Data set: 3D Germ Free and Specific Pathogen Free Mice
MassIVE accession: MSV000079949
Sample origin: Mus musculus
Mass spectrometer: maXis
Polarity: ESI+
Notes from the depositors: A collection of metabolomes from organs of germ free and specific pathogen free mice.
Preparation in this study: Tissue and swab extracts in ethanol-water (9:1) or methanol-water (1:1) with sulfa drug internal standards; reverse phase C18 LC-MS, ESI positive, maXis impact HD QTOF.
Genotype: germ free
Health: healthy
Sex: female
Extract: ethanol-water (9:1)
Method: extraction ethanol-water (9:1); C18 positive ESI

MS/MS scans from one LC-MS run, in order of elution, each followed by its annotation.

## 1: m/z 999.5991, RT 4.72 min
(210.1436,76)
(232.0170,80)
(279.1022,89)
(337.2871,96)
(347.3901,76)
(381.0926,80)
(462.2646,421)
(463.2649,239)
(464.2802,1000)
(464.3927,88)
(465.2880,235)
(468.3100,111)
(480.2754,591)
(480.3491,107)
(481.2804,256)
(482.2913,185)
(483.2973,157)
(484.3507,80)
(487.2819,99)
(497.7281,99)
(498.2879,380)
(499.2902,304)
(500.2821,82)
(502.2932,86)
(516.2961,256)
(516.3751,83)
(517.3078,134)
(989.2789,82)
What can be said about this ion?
Ion formula C52H91N2O12S2+; adduct and structure open. Estimated probability 1.00.
Chance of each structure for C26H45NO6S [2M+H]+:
Taurodeoxycholic acid, CC(CCC(=O)NCCS(=O)(=O)O)C1CCC2C3CCC4CC(O)CCC4(C)C3CC(O)C12C (0.12)
Taurochenodeoxycholic acid, CC(CCC(=O)NCCS(=O)(=O)O)C1CCC2C3C(O)CC4CC(O)CCC4(C)C3CCC12C (0.04)
something else (0.84)
Assigned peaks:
m/z 337.2871 C25H37+
m/z 468.3100 C29H42NO4+

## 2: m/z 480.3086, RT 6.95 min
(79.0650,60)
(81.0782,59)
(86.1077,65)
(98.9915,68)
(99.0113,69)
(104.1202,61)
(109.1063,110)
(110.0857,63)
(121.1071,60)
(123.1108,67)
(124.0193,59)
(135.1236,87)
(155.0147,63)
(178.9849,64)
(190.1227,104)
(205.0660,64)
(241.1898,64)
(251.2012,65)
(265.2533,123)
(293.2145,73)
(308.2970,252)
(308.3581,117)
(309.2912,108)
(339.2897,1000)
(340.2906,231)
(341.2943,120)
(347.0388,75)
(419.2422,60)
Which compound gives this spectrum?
Fragments are those of a lysophosphatidylethanolamine. Mass fits LPE 18:1, C23H46NO7P, as [M+H]+.
Assigned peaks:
m/z 190.1227 C12H16NO+
m/z 251.2012 C16H27O2+
m/z 265.2533 C18H33O+
m/z 339.2897 C21H39O3+

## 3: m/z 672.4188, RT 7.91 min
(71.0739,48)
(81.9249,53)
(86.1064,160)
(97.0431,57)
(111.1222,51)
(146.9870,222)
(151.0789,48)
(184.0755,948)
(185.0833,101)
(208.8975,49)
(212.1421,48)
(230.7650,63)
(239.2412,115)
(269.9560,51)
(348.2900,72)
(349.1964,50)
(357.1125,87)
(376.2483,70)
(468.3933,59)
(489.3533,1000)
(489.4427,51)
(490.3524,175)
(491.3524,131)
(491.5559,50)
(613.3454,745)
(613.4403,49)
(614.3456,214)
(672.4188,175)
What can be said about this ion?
Ion formula C33H64NNaO9P+; adduct and structure open. Likely class: Glycerophospholipids. Estimated probability 0.99.
Assigned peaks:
m/z 184.0755 C12H10NO+
m/z 185.0833 C12H11NO+•
m/z 348.2900 C22H38NO2+
m/z 489.3533 C28H50NaO5+
m/z 489.4427 C29H62O3P+
m/z 490.3524 C27H49NNaO5+
m/z 613.3454 C30H55NaO9P+
m/z 614.3456 C29H54NNaO9P+
m/z 672.4188 precursor
